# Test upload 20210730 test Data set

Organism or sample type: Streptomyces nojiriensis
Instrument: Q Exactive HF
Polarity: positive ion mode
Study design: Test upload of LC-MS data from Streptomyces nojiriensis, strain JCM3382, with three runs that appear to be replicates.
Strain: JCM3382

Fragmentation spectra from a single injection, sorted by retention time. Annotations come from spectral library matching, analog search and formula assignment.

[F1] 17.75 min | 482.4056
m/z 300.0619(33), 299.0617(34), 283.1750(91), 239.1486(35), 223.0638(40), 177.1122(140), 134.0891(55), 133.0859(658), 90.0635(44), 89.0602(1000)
Likely formula C25H52O7 ([M+NH4]+, ion C25H56NO7+). Class: Organooxygen compounds.
Structure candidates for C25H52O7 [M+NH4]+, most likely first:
- CCCCCCCCCCCCCOCCOCCOCCOCCOCCOCCO, p=28%
- CCCCCCCCCCCC(C)OCCOCCOCCOCCOCCOCCO (in silico), p=6%
- not listed, p=66%

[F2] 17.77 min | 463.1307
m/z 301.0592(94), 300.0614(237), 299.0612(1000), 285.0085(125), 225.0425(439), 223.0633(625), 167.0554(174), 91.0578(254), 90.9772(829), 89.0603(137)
Fragment formulas: 301.0592 C16H8F3N2O+, 91.0578 C4H11S+. The ion is C23H22F3N2O3S+.

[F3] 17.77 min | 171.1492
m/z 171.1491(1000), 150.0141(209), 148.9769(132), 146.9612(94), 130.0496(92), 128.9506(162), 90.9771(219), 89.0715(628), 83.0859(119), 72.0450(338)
Fragment formulas: 89.0715 C3H9N2O+, 83.0859 C6H11+, 72.0450 C3H6NO+. Likely formula C9H18N2O ([M+H]+, ion C9H19N2O+).

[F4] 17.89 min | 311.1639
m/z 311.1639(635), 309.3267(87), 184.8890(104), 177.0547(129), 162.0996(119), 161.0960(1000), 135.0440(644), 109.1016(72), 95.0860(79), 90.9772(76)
C20H22O3, [M+H]+: Avobenzone or an isomer (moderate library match). COc1ccc(C(=O)CC(=O)c2ccc(C(C)(C)C)cc2)cc1

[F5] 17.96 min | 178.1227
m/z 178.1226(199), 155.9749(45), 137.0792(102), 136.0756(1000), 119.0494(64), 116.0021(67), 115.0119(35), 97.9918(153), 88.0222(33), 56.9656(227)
Fragment formulas: 136.0756 C8H10NO+, 119.0494 C8H7O+. The ion is C11H16NO+.

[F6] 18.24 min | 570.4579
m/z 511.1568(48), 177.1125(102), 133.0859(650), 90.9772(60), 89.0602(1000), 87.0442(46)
Fragment formulas: 177.1125 C8H17O4+, 133.0859 C6H13O3+, 89.0602 C4H9O2+, 87.0442 C4H7O2+. Likely formula C29H60O9 ([M+NH4]+, ion C29H64NO9+).
Structure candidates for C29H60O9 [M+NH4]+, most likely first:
- CCCCCCCCCCCC(C)OCCOCCOCCOCCOCCOCCOCCOCCO, p=26%
- CCCCCCCCCCCCCOCCOCCOCCOCCOCCOCCOCCOCCO, p=14%
- CCCCCCCCCCC(CC)OCCOCCOCCOCCOCCOCCOCCOCCO (in silico), p=4%
- CCCCCCC(CCCCCC)OCCOCCOCCOCCOCCOCCOCCOCCO (in silico), p=3%
- not listed, p=53%

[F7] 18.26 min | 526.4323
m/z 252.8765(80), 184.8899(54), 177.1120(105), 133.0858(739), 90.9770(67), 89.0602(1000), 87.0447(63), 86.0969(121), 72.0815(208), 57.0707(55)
Fragments: 87.0447 C4H7O2+, 57.0707 C4H9+. The ion is C27H60NO8+.

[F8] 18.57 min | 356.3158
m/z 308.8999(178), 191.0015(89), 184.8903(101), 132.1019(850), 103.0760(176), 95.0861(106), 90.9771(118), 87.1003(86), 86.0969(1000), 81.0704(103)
Main product ions: 132.1019 C6H14NO2+, 86.0969 C5H12N+. Likely formula C21H41NO3 ([M+H]+, ion C21H42NO3+). Class: Carboxylic acids and derivatives.

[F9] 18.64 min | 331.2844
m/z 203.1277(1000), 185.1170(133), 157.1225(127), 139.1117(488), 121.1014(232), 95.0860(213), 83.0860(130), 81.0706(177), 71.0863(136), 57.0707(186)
Fragments: 203.1277 C10H19O4+, 139.1117 C9H15O+, 121.1014 C9H13+. Level 3: related to the [M+H]+ ion of Dibutyl sebacate, CCCCOC(=O)CCCCCCCCC(=O)OCCCC, with +CH4 (+16.0313 Da). That gives C19H38O4 ([M+H]+). Treat the relationship as a lead only.

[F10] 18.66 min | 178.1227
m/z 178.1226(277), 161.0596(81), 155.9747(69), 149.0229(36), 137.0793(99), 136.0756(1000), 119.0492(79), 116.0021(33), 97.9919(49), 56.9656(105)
The ion is C11H16NO+.

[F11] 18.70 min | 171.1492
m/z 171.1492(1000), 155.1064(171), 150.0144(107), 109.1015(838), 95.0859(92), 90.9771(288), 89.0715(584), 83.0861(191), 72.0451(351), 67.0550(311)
Assigned ions: 109.1015 C8H13+, 89.0715 C3H9N2O+, 72.0451 C3H6NO+. Likely formula C9H18N2O ([M+H]+, ion C9H19N2O+).

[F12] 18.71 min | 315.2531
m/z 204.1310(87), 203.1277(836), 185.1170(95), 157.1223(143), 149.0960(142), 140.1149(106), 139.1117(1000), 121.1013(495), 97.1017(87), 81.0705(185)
Dibutyl sebacate, C18H34O4, [M+H]+, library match (level 2). SMILES CCCCOC(=O)CCCCCCCCC(=O)OCCCC
